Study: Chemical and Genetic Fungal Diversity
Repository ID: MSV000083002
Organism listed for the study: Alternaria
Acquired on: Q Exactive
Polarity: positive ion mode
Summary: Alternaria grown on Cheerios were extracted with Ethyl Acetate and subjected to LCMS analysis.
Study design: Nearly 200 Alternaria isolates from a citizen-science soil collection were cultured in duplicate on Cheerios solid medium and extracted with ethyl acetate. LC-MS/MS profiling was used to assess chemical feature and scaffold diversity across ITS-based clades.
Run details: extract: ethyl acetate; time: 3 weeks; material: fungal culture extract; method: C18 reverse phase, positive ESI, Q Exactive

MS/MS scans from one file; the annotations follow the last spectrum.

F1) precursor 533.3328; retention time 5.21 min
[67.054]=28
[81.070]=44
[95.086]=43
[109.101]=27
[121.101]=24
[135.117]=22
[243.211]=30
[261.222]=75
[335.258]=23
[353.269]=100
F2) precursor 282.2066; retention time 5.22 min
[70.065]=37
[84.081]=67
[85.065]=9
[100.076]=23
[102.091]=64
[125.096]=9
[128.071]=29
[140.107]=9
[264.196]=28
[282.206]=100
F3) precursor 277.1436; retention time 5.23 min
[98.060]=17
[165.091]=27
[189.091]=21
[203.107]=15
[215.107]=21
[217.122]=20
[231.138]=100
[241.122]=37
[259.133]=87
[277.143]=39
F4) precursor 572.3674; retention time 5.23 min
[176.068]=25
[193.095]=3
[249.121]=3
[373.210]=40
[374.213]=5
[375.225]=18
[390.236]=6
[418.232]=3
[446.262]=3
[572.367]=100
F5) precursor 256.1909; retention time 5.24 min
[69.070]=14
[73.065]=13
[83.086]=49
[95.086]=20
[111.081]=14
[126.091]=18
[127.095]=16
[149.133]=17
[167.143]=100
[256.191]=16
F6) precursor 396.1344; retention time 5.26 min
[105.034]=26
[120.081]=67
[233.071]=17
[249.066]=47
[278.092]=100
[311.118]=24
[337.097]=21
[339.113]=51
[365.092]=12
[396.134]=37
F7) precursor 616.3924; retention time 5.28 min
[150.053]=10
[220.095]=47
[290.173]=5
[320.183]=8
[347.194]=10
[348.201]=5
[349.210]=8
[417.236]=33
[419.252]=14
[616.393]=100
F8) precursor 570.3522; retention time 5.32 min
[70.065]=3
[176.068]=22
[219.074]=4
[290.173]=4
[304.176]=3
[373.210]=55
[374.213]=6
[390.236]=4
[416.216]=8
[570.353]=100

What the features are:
F1 (533.3328): Likely formula C27H48O10 ([M+H]+, ion C27H49O10+). Class: Fatty Acyls.
Fragment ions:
- 67.054: C5H7+
- 81.070: C6H9+
- 95.086: C7H11+
- 109.101: C8H13+
- 121.101: C9H13+
- 135.117: C10H15+
- 243.211: C18H27+
- 261.222: C18H29O+
- 335.258: C21H35O3+
- 353.269: C21H37O4+
F2 (282.2066): Likely formula C16H27NO3 ([M+H]+, ion C16H28NO3+). Class: Pyrrolidines.
Fragment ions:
- 70.065: C4H8N+
- 84.081: C5H10N+
- 85.065: C5H9O+
- 100.076: C5H10NO+
- 102.091: C5H12NO+
- 125.096: C8H13O+
- 128.071: C6H10NO2+
- 140.107: C8H14NO+
- 264.196: C16H26NO2+ (loss of H2O)
- 282.206: C16H28NO3+ (precursor)
Structure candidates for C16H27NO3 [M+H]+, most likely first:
- CC=CCCCCC(=O)C(C)C(=O)N1CCCC1CO: 25%
- none of these: 75%
F3 (277.1436): Likely formula C16H20O4 ([M+H]+, ion C16H21O4+).
Fragment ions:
- 165.091: C10H13O2+
- 189.091: C12H13O2+ (loss of C4H8O2)
- 203.107: C13H15O2+ (loss of C3H6O2)
- 215.107: C14H15O2+ (loss of C2H6O2)
- 217.122: C14H17O2+ (loss of C2H4O2)
- 231.138: C15H19O2+ (loss of CH2O2)
- 241.122: C16H17O2+ (loss of 2 H2O)
- 259.133: C16H19O3+ (loss of H2O)
- 277.143: C16H21O4+ (precursor)
Structure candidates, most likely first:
- CC1=C(C)C(=O)C(CCC2(C)CCC(=O)O2)=C(C)C1=O as [M+H]+: 21%
- CC(=CCC1=C(C)C(=O)C(C)=C(C)C1=O)CCC(=O)O as [M+H]+: 16%
- Tocopheronic acid, CC1=C(C)C(=O)C(CCC(C)(O)CCC(=O)O)=C(C)C1=O as [M+H-H2O]+: 7%
- none of these: 56%
F4 (572.3674): Not annotated.
F5 (256.1909): Ion formula C14H26NO3+; adduct and structure open. Confidence 1.00.
Fragment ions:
- 69.070: C5H9+
- 73.065: C4H9O+
- 83.086: C6H11+
- 95.086: C7H11+
- 111.081: C7H11O+
- 126.091: C7H12NO+
- 149.133: C11H17+
- 167.143: C11H19O+ (loss of C3H7NO2)
- 256.191: C14H26NO3+ (precursor)
F6 (396.1344): Neutral formula C24H17N3O3 ([M+H]+); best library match 6'-methyl-3-phenylspiro[oxirane-2,7'-quinazolino[3,2-a][1,4]benzodiazepine]-5',13'-dione, SMILES CN1C(=O)c2ccccc2-n2c(nc3ccccc3c2=O)C12OC2c1ccccc1. (Pyrimidodiazepines).
Fragment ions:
- 105.034: C7H5O+ benzoyl
- 120.081: C8H10N+
- 233.071: C15H9N2O+
- 249.066: C15H9N2O2+
- 278.092: C16H12N3O2+
- 311.118: C21H15N2O+ (loss of C3H3NO2)
- 337.097: C22H13N2O2+ (loss of C2H5NO)
- 339.113: C22H15N2O2+ (loss of C2H3NO)
- 365.092: C23H13N2O3+ (loss of CH5N)
- 396.134: C24H18N3O3+ (precursor)
F7 (616.3924): No annotation.
F8 (570.3522): No confident match or formula.
